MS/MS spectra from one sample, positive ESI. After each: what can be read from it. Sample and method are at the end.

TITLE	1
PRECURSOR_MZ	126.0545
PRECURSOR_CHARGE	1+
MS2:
[53.038,0.08] = C4H5+ (loss of C2H3NO2)
[54.034,0.04] = C3H4N+ (loss of C3H4O2)
[55.054,0.03] = C4H7+ (loss of C2HNO2)
[56.049,0.08] = C3H6N+ (loss of C3H2O2)
[70.065,0.03] = C4H8N+ (loss of C2O2)
[71.012,0.08] = C3H3O2+ (loss of C3H5N)
[80.049,0.04] = C5H6N+ (loss of CH2O2)
[81.033,0.09] = C5H5O+ (loss of CH3NO)
[108.044,0.03] = C6H6NO+ (loss of H2O)
[126.054,1.00] = precursor
$$$$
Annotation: Ion C6H8NO2+, likely [M+H]+ of C6H7NO2; structure open. RT 4.5 min. CE 35.
Ranked candidates for C6H7NO2 [M+H]+: 2-methyl-4H-1,4-oxazepin-5-one, CC1=CNC(=O)C=CO1 6%; Cc1occc(=O)c1N (in silico) 4%; Cc1c(N)occc1=O (in silico) 3%; not listed 87%

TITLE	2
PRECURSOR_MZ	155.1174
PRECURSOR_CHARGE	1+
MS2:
[55.054,0.10] = C4H7+
[64.894,0.07]
[70.065,0.16] = C4H8N+ (loss of C4H7NO)
[73.076,0.10] = C3H9N2+ (loss of C5H6O)
[96.097,0.07]
[101.922,0.08]
[137.107,0.15] = C8H13N2+ (loss of H2O)
[138.091,0.22] = C8H12NO+ (loss of NH3)
[155.117,1.00] = precursor
$$$$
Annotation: The ion is C8H15N2O+. RT 4.5 min. CE 35.

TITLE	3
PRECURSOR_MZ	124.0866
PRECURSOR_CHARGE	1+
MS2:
[56.049,0.12] = C3H6N+ (loss of C3H4N2)
[80.049,0.06] = C5H6N+ (loss of CH4N2)
[83.060,0.30] = C4H7N2+ (loss of C2H3N)
[96.044,0.02]
[96.055,0.04] = C4H6N3+ (loss of C2H4)
[107.028,0.03]
[107.060,0.07] = C6H7N2+ (loss of NH3)
[112.039,0.07]
[124.086,1.00] = precursor
$$$$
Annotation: The ion is C6H10N3+. RT 4.5 min. CE 35.

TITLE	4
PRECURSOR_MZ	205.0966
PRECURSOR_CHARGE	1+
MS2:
[78.073,0.08]
[108.962,0.05]
[132.044,0.27] = C8H6NO+ (loss of C3H7NO)
[149.070,0.13] = C8H9N2O+ (loss of C3H4O)
[150.054,0.13] = C8H8NO2+ (loss of C3H5N)
[161.070,0.21] = C9H9N2O+ (loss of C2H4O)
[172.210,0.09]
[187.086,0.35] = C11H11N2O+ (loss of H2O)
[205.096,1.00] = precursor
$$$$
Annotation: The ion is C11H13N2O2+. RT 4.6 min. CE 35.

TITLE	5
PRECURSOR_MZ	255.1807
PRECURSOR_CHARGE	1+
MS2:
[70.065,1.00] = C4H8N+
[112.086,0.22] = C5H10N3+
[195.148,0.10] = C11H19N2O+ (loss of CH4N2O)
[255.181,0.06] = precursor
$$$$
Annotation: The ion is C12H23N4O2+. RT 4.6 min. CE 35.

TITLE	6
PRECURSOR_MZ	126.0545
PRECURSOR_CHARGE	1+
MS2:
[53.038,0.09] = C4H5+ (loss of C2H3NO2)
[54.034,0.04] = C3H4N+ (loss of C3H4O2)
[55.054,0.03] = C4H7+ (loss of C2HNO2)
[56.049,0.08] = C3H6N+ (loss of C3H2O2)
[70.065,0.03] = C4H8N+ (loss of C2O2)
[71.012,0.06] = C3H3O2+ (loss of C3H5N)
[80.049,0.04] = C5H6N+ (loss of CH2O2)
[81.033,0.05] = C5H5O+ (loss of CH3NO)
[108.044,0.04] = C6H6NO+ (loss of H2O)
[126.054,1.00] = precursor
$$$$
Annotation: Ion C6H8NO2+, likely [M+H]+ of C6H7NO2; structure open. RT 4.6 min. CE 35.
Ranked candidates for C6H7NO2 [M+H]+: 2-methyl-4H-1,4-oxazepin-5-one, CC1=CNC(=O)C=CO1 6%; Cc1occc(=O)c1N (in silico) 4%; Cc1c(N)occc1=O (in silico) 3%; not listed 87%

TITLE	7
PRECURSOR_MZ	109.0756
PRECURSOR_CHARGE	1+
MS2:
[50.041,0.03]
[51.907,0.03]
[65.038,0.03] = C5H5+ (loss of CH4N2)
[67.976,0.02]
[68.049,0.05] = C4H6N+ (loss of C2H3N)
[82.065,0.07] = C5H8N+ (loss of HCN)
[90.077,0.02]
[92.049,0.03] = C6H6N+ (loss of NH3)
[94.052,0.11] = C5H6N2+•
[109.076,1.00] = precursor
$$$$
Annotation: The ion is C6H9N2+. RT 4.6 min. CE 35.

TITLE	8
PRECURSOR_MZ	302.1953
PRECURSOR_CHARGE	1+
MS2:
[74.878,0.10]
[76.086,0.09]
[81.070,0.10] = C6H9+
[102.091,1.00] = C5H12NO+
[123.116,0.28] = C9H15+
[302.196,0.47] = precursor
$$$$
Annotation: The ion is C15H28NO5+. RT 4.6 min. CE 35.
Ranked candidates for C15H27NO5 [M+H]+: CC1(C)CC(OC(=O)CCC(=O)O)CC(C)(C)N1CCO 30%; CCON1C(C)(C)CC(OC(=O)CCC(=O)O)CC1(C)C 14%; CC(O)N1C(C)(C)CC(OC(=O)CCC(=O)O)CC1(C)C 4%; not listed 52%

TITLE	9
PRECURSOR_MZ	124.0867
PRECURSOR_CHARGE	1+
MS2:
[56.049,0.04] = C3H6N+ (loss of C3H4N2)
[80.049,0.06] = C5H6N+ (loss of CH4N2)
[82.065,0.04] = C5H8N+ (loss of CH2N2)
[83.060,0.23] = C4H7N2+ (loss of C2H3N)
[96.044,0.04]
[96.055,0.11] = C4H6N3+ (loss of C2H4)
[107.060,0.10] = C6H7N2+ (loss of NH3)
[112.039,0.04]
[124.086,1.00] = precursor
$$$$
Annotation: The ion is C6H10N3+. RT 4.6 min. CE 35.

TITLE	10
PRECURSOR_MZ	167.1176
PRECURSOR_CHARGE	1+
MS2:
[70.065,0.05] = C4H8N+ (loss of C5H7NO)
[79.041,0.06] = C5H5N+•
[84.959,0.11]
[107.060,0.16] = C6H7N2+ (loss of C3H8O)
[108.068,0.08] = C6H8N2+•
[121.076,0.17] = C7H9N2+ (loss of C2H6O)
[136.099,0.16] = C8H12N2+•
[149.071,0.12]
[149.107,0.52] = C9H13N2+ (loss of H2O)
[167.117,1.00] = precursor
$$$$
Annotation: Ion C9H15N2O+, likely [M+H]+ of C9H14N2O; structure open. RT 4.6 min. CE 35.
Ranked candidates for C9H14N2O [M+H]+: 2-(5,6,7,8-tetrahydroimidazo[1,2-a]pyridin-2-yl)ethanol, OCCc1cn2c(n1)CCCC2 14%; not listed 86%

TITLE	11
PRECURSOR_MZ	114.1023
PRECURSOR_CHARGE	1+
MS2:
[54.045,0.10]
[55.029,0.25] = C2H3N2+ (loss of C3H9N)
[55.054,0.14] = C4H7+ (loss of CH5N3)
[68.049,0.15] = C4H6N+ (loss of CH6N2)
[72.080,0.40] = C4H10N+ (loss of CH2N2)
[97.076,0.39] = C5H9N2+ (loss of NH3)
[114.102,1.00] = precursor
$$$$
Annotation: Ion C5H12N3+, likely [M+H]+ of C5H11N3; structure open. RT 4.6 min. CE 35.
Ranked candidates for C5H11N3 [M+H]+: 2-but-3-enylguanidine, C=CCCN=C(N)N 5%; pyrrolidine-1-carboximidamide, N=C(N)N1CCCC1 5%; 4,5,6,7-tetrahydro-1H-1,3-diazepin-2-amine, NC1=NCCCCN1 3%; not listed 87%

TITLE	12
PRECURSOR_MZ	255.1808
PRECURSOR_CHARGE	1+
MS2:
[70.065,1.00] = C4H8N+
[97.039,0.09] = C4H5N2O+
[112.087,0.30] = C5H10N3+
[195.148,0.26] = C11H19N2O+ (loss of CH4N2O)
[219.149,0.17]
[255.183,0.11] = precursor
$$$$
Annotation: The ion is C12H23N4O2+. RT 4.6 min. CE 35.

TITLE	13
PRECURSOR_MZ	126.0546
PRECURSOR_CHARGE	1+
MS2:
[53.038,0.08] = C4H5+ (loss of C2H3NO2)
[54.034,0.04] = C3H4N+ (loss of C3H4O2)
[56.049,0.06] = C3H6N+ (loss of C3H2O2)
[68.997,0.03] = C3HO2+ (loss of C3H7N)
[71.013,0.07] = C3H3O2+ (loss of C3H5N)
[80.049,0.03] = C5H6N+ (loss of CH2O2)
[81.033,0.04] = C5H5O+ (loss of CH3NO)
[108.044,0.05] = C6H6NO+ (loss of H2O)
[111.031,0.02] = C5H5NO2+•
[126.055,1.00] = precursor
$$$$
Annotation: Ion C6H8NO2+, likely [M+H]+ of C6H7NO2; structure open. RT 4.6 min. CE 35.
Ranked candidates for C6H7NO2 [M+H]+: 2-methyl-4H-1,4-oxazepin-5-one, CC1=CNC(=O)C=CO1 6%; Cc1occc(=O)c1N (in silico) 4%; Cc1c(N)occc1=O (in silico) 3%; not listed 87%

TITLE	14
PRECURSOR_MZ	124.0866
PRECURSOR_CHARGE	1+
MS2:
[50.012,0.04]
[53.069,0.04]
[80.049,0.10] = C5H6N+ (loss of CH4N2)
[82.065,0.27] = C5H8N+ (loss of CH2N2)
[83.060,0.25] = C4H7N2+ (loss of C2H3N)
[107.060,0.26] = C6H7N2+ (loss of NH3)
[112.039,0.06]
[124.086,1.00] = precursor
$$$$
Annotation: The ion is C6H10N3+. Class: Diazines. RT 4.6 min. CE 35.

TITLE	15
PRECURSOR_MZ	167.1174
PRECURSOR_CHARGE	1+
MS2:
[70.065,0.66] = C4H8N+ (loss of C5H7NO)
[80.049,0.13] = C5H6N+ (loss of C4H9NO)
[84.959,0.31]
[107.060,0.57] = C6H7N2+ (loss of C3H8O)
[108.068,0.21] = C6H8N2+•
[121.076,0.42] = C7H9N2+ (loss of C2H6O)
[149.070,0.45]
[149.107,0.91] = C9H13N2+ (loss of H2O)
[167.117,1.00] = precursor
$$$$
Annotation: The ion is C9H15N2O+. RT 4.6 min. CE 35.
Ranked candidates for C9H14N2O [M+H]+: 3-(pyridin-4-ylmethylamino)propan-1-ol, OCCCNCc1ccncc1 16%; 5-pyrazin-2-ylpentan-1-ol, OCCCCCc1cnccn1 6%; not listed 78%

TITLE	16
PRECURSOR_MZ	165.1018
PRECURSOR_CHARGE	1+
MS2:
[66.885,0.04]
[82.065,0.05] = C5H8N+ (loss of C4H5NO)
[109.076,0.08] = C6H9N2+ (loss of C3H4O)
[133.051,0.05] = C8H7NO+•
[137.071,0.07] = C7H9N2O+ (loss of C2H4)
[165.102,1.00] = precursor
$$$$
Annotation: Ion C9H13N2O+, likely [M+H]+ of C9H12N2O; structure open. RT 4.7 min. CE 35.

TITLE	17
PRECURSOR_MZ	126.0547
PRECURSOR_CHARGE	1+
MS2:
[53.038,0.07] = C4H5+ (loss of C2H3NO2)
[54.034,0.04] = C3H4N+ (loss of C3H4O2)
[56.049,0.06] = C3H6N+ (loss of C3H2O2)
[70.065,0.03] = C4H8N+ (loss of C2O2)
[71.012,0.07] = C3H3O2+ (loss of C3H5N)
[80.049,0.04] = C5H6N+ (loss of CH2O2)
[81.033,0.07] = C5H5O+ (loss of CH3NO)
[98.060,0.03] = C5H8NO+ (loss of CO)
[109.028,0.03] = C6H5O2+ (loss of NH3)
[126.054,1.00] = precursor
$$$$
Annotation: Ion C6H8NO2+, likely [M+H]+ of C6H7NO2; structure open. RT 4.7 min. CE 35.
Ranked candidates for C6H7NO2 [M+H]+: 2-methyl-4H-1,4-oxazepin-5-one, CC1=CNC(=O)C=CO1 6%; Cc1occc(=O)c1N (in silico) 4%; Cc1c(N)occc1=O (in silico) 3%; not listed 87%

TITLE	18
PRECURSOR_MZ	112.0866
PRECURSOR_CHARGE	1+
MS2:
[68.049,0.09] = C4H6N+ (loss of CH4N2)
[70.065,1.00] = C4H8N+ (loss of CH2N2)
[78.033,0.09]
[95.060,0.35] = C5H7N2+ (loss of NH3)
[96.044,0.20]
[112.086,0.91] = precursor
$$$$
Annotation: The ion is C5H10N3+. RT 4.7 min. CE 35.

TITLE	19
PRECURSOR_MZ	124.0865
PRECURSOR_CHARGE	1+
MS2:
[66.034,0.07] = C4H4N+ (loss of C2H6N2)
[80.049,0.15] = C5H6N+ (loss of CH4N2)
[82.065,0.47] = C5H8N+ (loss of CH2N2)
[83.060,0.15] = C4H7N2+ (loss of C2H3N)
[87.905,0.05]
[96.044,0.08]
[107.060,0.67] = C6H7N2+ (loss of NH3)
[112.039,0.08]
[117.855,0.05]
[124.086,1.00] = precursor
$$$$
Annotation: The ion is C6H10N3+. RT 4.7 min. CE 35.

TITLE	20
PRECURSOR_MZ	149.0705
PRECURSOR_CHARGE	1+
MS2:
[65.038,0.04] = C5H5+ (loss of C3H4N2O)
[80.049,0.02] = C5H6N+ (loss of C3H3NO)
[81.033,0.02] = C5H5O+ (loss of C3H4N2)
[90.967,0.01]
[104.049,0.16] = C7H6N+ (loss of CH3NO)
[108.044,0.04] = C6H6NO+ (loss of C2H3N)
[121.028,0.02]
[126.054,0.02]
[132.044,0.30] = C8H6NO+ (loss of NH3)
[149.070,1.00] = precursor
$$$$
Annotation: The ion is C8H9N2O+. RT 4.7 min. CE 35.

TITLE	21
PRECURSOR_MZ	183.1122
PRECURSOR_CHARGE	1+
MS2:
[70.065,0.09] = C4H8N+
[83.060,0.09] = C4H7N2+
[87.044,0.12] = C4H7O2+ (loss of C5H8N2)
[97.076,0.22] = C5H9N2+ (loss of C4H6O2)
[109.076,0.20] = C6H9N2+ (loss of C3H6O2)
[110.083,0.31]
[113.964,0.12]
[137.107,0.76] = C8H13N2+ (loss of CH2O2)
[165.102,0.89] = C9H13N2O+ (loss of H2O)
[183.112,1.00] = precursor
$$$$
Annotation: Ion C9H15N2O2+, likely [M+H]+ of C9H14N2O2; structure open. RT 4.7 min. CE 35.

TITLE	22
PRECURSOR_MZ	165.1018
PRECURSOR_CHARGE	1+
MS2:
[53.898,0.03]
[97.076,0.03] = C5H9N2+ (loss of C4H4O)
[109.076,0.06] = C6H9N2+ (loss of C3H4O)
[132.068,0.05] = C8H8N2+•
[137.070,0.10] = C7H9N2O+ (loss of C2H4)
[137.107,0.03] = C8H13N2+ (loss of CO)
[147.091,0.05] = C9H11N2+ (loss of H2O)
[149.116,0.03]
[150.078,0.03] = C8H10N2O+•
[165.102,1.00] = precursor
$$$$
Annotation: The ion is C9H13N2O+. RT 4.7 min. CE 35.

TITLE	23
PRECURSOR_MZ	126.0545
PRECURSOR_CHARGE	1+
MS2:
[53.038,0.07] = C4H5+ (loss of C2H3NO2)
[54.034,0.04] = C3H4N+ (loss of C3H4O2)
[56.049,0.06] = C3H6N+ (loss of C3H2O2)
[70.065,0.05] = C4H8N+ (loss of C2O2)
[71.012,0.07] = C3H3O2+ (loss of C3H5N)
[80.049,0.04] = C5H6N+ (loss of CH2O2)
[81.033,0.06] = C5H5O+ (loss of CH3NO)
[108.044,0.04] = C6H6NO+ (loss of H2O)
[109.076,0.04]
[126.054,1.00] = precursor
$$$$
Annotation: Ion C6H8NO2+, likely [M+H]+ of C6H7NO2; structure open. RT 4.7 min. CE 35.
Ranked candidates for C6H7NO2 [M+H]+: 2-methyl-4H-1,4-oxazepin-5-one, CC1=CNC(=O)C=CO1 6%; Cc1occc(=O)c1N (in silico) 4%; Cc1c(N)occc1=O (in silico) 3%; not listed 87%

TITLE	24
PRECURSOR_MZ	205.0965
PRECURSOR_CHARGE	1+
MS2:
[57.070,0.05] = C4H9+
[132.044,0.27] = C8H6NO+ (loss of C3H7NO)
[146.071,0.06] = C10H10O+•
[149.070,0.08] = C8H9N2O+ (loss of C3H4O)
[160.086,0.07]
[161.070,0.12] = C9H9N2O+ (loss of C2H4O)
[187.086,0.62] = C11H11N2O+ (loss of H2O)
[188.081,0.15]
[205.097,1.00] = precursor
$$$$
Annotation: The ion is C11H13N2O2+. RT 4.7 min. CE 35.

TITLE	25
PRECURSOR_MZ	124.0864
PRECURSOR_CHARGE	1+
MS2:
[50.063,0.05]
[55.920,0.06]
[80.049,0.15] = C5H6N+ (loss of CH4N2)
[82.065,0.19] = C5H8N+ (loss of CH2N2)
[83.060,0.06] = C4H7N2+ (loss of C2H3N)
[86.953,0.06]
[90.087,0.05]
[107.060,0.62] = C6H7N2+ (loss of NH3)
[112.039,0.14]
[124.086,1.00] = precursor
$$$$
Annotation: Ion C6H10N3+, likely [M+H]+ of C6H9N3; structure open. RT 4.7 min. CE 35.
Ranked candidates for C6H9N3 [M+H]+: 2-amino-4,6-dimethylpyrimidine, Cc1cc(C)nc(N)n1 30%; benzene-1,3,5-triamine, Nc1cc(N)cc(N)c1 27%; benzene-1,2,4-triamine, Nc1ccc(N)c(N)c1 12%; not listed 31%

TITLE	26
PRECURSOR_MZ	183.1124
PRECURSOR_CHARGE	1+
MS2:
[70.065,0.21] = C4H8N+
[97.076,0.17] = C5H9N2+ (loss of C4H6O2)
[109.076,0.25] = C6H9N2+ (loss of C3H6O2)
[110.083,0.24]
[113.963,0.06]
[123.055,0.07] = C6H7N2O+ (loss of C3H8O)
[123.091,0.19] = C7H11N2+ (loss of C2H4O2)
[137.107,0.78] = C8H13N2+ (loss of CH2O2)
[165.102,1.00] = C9H13N2O+ (loss of H2O)
[183.112,0.75] = precursor
$$$$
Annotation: Ion C9H15N2O2+, likely [M+H]+ of C9H14N2O2; structure open. RT 4.8 min. CE 35.

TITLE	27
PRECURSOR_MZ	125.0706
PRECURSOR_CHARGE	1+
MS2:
[69.044,0.11] = C3H5N2+ (loss of C3H4O)
[73.085,0.06]
[80.049,0.15] = C5H6N+ (loss of CH3NO)
[107.060,1.00] = C6H7N2+ (loss of H2O)
[108.063,0.10]
[125.070,0.70] = precursor
$$$$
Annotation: Ion C6H9N2O+, likely [M+H]+ of C6H8N2O; structure open. RT 4.8 min. CE 35.
Ranked candidates for C6H8N2O [M+H]+: 2,4-diaminophenol, Nc1ccc(O)c(N)c1 12%; 4-aminopyridine-3-methanol, Nc1ccncc1CO 11%; 1H-1,4-diazepin-2-ylmethanol, OCC1=CN=CC=CN1 7%; 5-Methyl-2-pyrazinemethanol, Cc1cnc(CO)cn1 4%; not listed 66%

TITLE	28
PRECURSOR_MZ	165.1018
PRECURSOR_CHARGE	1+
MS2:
[59.060,0.10] = C2H7N2+
[64.063,0.07]
[68.988,0.07]
[80.105,0.06]
[107.049,0.66] = C7H7O+ (loss of C2H6N2)
[126.160,0.07]
[165.102,1.00] = precursor
$$$$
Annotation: The ion is C9H13N2O+. RT 4.8 min. CE 35.
Ranked candidates for C9H12N2O [M+H]+: 3-(4-hydroxyphenyl)propanimidamide, N=C(N)CCc1ccc(O)cc1 10%; N'-(3-hydroxyphenyl)-N,N-dimethylformamidine, CN(C)C=Nc1cccc(O)c1 6%; CC(N)=NCc1ccc(O)cc1 (in silico) 5%; not listed 79%

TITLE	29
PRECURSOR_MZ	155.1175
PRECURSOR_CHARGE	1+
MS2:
[62.085,0.04]
[66.929,0.05]
[70.065,0.07] = C4H8N+ (loss of C4H7NO)
[73.076,0.06] = C3H9N2+ (loss of C5H6O)
[82.028,0.07] = C4H4NO+ (loss of C4H11N)
[82.065,0.05] = C5H8N+ (loss of C3H7NO)
[86.924,0.04]
[137.107,0.19] = C8H13N2+ (loss of H2O)
[138.091,0.07] = C8H12NO+ (loss of NH3)
[155.117,1.00] = precursor
$$$$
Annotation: The ion is C8H15N2O+. RT 4.8 min. CE 35.

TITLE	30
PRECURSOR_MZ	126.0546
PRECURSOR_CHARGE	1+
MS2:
[53.038,0.10] = C4H5+ (loss of C2H3NO2)
[54.034,0.04] = C3H4N+ (loss of C3H4O2)
[55.054,0.02] = C4H7+ (loss of C2HNO2)
[56.049,0.08] = C3H6N+ (loss of C3H2O2)
[70.065,0.03] = C4H8N+ (loss of C2O2)
[71.012,0.09] = C3H3O2+ (loss of C3H5N)
[80.049,0.05] = C5H6N+ (loss of CH2O2)
[81.033,0.06] = C5H5O+ (loss of CH3NO)
[108.044,0.04] = C6H6NO+ (loss of H2O)
[126.054,1.00] = precursor
$$$$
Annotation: Ion C6H8NO2+, likely [M+H]+ of C6H7NO2; structure open. RT 4.8 min. CE 35.
Ranked candidates for C6H7NO2 [M+H]+: 2-methyl-4H-1,4-oxazepin-5-one, CC1=CNC(=O)C=CO1 6%; Cc1occc(=O)c1N (in silico) 4%; Cc1c(N)occc1=O (in silico) 3%; not listed 87%

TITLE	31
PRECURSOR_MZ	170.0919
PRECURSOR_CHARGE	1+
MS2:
[57.033,0.11] = C3H5O+
[70.065,1.00] = C4H8N+
[73.058,0.10]
[93.057,0.12] = C6H7N+•
[111.091,0.10] = C6H11N2+ (loss of CHNO2)
[114.066,0.14] = C4H8N3O+ (loss of C3H4O)
[126.066,0.18] = C5H8N3O+ (loss of C2H4O)
[132.846,0.09]
[170.092,0.75] = precursor
$$$$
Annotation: The ion is C7H12N3O2+. RT 4.8 min. CE 35.

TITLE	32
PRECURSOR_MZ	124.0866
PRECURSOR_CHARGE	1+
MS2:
[66.034,0.08] = C4H4N+ (loss of C2H6N2)
[80.049,0.23] = C5H6N+ (loss of CH4N2)
[82.047,0.07]
[82.065,0.12] = C5H8N+ (loss of CH2N2)
[83.060,0.11] = C4H7N2+ (loss of C2H3N)
[90.001,0.08]
[96.044,0.09]
[107.060,0.40] = C6H7N2+ (loss of NH3)
[112.039,0.13]
[124.086,1.00] = precursor
$$$$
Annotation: Ion C6H10N3+, likely [M+H]+ of C6H9N3; structure open. RT 4.8 min. CE 35.
Ranked candidates for C6H9N3 [M+H]+: 2-amino-4,6-dimethylpyrimidine, Cc1cc(C)nc(N)n1 49%; benzene-1,2,4-triamine, Nc1ccc(N)c(N)c1 21%; benzene-1,2,3-triamine, Nc1cccc(N)c1N 3%; not listed 27%

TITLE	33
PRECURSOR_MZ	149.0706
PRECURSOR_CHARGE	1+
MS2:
[95.049,0.02] = C6H7O+ (loss of C2H2N2)
[104.049,0.17] = C7H6N+ (loss of CH3NO)
[132.044,0.36] = C8H6NO+ (loss of NH3)
[149.070,1.00] = precursor
$$$$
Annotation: The ion is C8H9N2O+. RT 4.8 min. CE 35.

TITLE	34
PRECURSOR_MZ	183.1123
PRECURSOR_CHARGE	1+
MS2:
[70.065,0.27] = C4H8N+
[97.076,0.22] = C5H9N2+ (loss of C4H6O2)
[109.076,0.13] = C6H9N2+ (loss of C3H6O2)
[110.083,0.19]
[113.963,0.15]
[123.055,0.13] = C6H7N2O+ (loss of C3H8O)
[123.091,0.38] = C7H11N2+ (loss of C2H4O2)
[137.107,0.78] = C8H13N2+ (loss of CH2O2)
[165.102,0.89] = C9H13N2O+ (loss of H2O)
[183.112,1.00] = precursor
$$$$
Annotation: Ion C9H15N2O2+, likely [M+H]+ of C9H14N2O2; structure open. RT 4.8 min. CE 35.

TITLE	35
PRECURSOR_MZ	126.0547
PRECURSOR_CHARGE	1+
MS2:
[53.038,0.07] = C4H5+ (loss of C2H3NO2)
[54.034,0.03] = C3H4N+ (loss of C3H4O2)
[55.054,0.03] = C4H7+ (loss of C2HNO2)
[56.049,0.07] = C3H6N+ (loss of C3H2O2)
[70.065,0.03] = C4H8N+ (loss of C2O2)
[71.012,0.06] = C3H3O2+ (loss of C3H5N)
[80.049,0.04] = C5H6N+ (loss of CH2O2)
[81.033,0.07] = C5H5O+ (loss of CH3NO)
[108.044,0.03] = C6H6NO+ (loss of H2O)
[126.054,1.00] = precursor
$$$$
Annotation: Ion C6H8NO2+, likely [M+H]+ of C6H7NO2; structure open. RT 4.8 min. CE 35.
Ranked candidates for C6H7NO2 [M+H]+: 2-methyl-4H-1,4-oxazepin-5-one, CC1=CNC(=O)C=CO1 6%; Cc1occc(=O)c1N (in silico) 4%; Cc1c(N)occc1=O (in silico) 3%; not listed 87%

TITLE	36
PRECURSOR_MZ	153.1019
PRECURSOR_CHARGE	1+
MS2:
[70.065,0.26] = C4H8N+ (loss of C4H5NO)
[80.049,0.08] = C5H6N+ (loss of C3H7NO)
[82.065,0.08] = C5H8N+ (loss of C3H5NO)
[95.060,0.08] = C5H7N2+ (loss of C3H6O)
[96.068,0.08]
[109.076,0.07] = C6H9N2+ (loss of C2H4O)
[111.091,0.38] = C6H11N2+ (loss of C2H2O)
[135.091,0.24] = C8H11N2+ (loss of H2O)
[136.075,0.07] = C8H10NO+ (loss of NH3)
[153.102,1.00] = precursor
$$$$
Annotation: Ion C8H13N2O+, likely [M+H]+ of C8H12N2O; structure open. RT 4.8 min. CE 35.

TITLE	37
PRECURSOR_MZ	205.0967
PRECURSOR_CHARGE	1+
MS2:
[132.044,0.24] = C8H6NO+ (loss of C3H7NO)
[133.052,0.03]
[149.070,0.18] = C8H9N2O+ (loss of C3H4O)
[161.070,0.21] = C9H9N2O+ (loss of C2H4O)
[187.086,0.50] = C11H11N2O+ (loss of H2O)
[205.096,1.00] = precursor
$$$$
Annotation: The ion is C11H13N2O2+. RT 4.8 min. CE 35.

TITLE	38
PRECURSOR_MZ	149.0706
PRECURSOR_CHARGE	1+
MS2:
[95.049,0.02] = C6H7O+ (loss of C2H2N2)
[104.049,0.18] = C7H6N+ (loss of CH3NO)
[132.044,0.33] = C8H6NO+ (loss of NH3)
[149.070,1.00] = precursor
$$$$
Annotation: The ion is C8H9N2O+. RT 4.8 min. CE 35.

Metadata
Organism or sample type: Homo sapiens
MS platform: Obitrap ID-X Tribrid
Run details: time: 219 days post-mortem; method: HILIC, positive ESI, metabolomics; decomposition stage: Skeletonised; material: tibial bone; clinical group: deceased body donor
Data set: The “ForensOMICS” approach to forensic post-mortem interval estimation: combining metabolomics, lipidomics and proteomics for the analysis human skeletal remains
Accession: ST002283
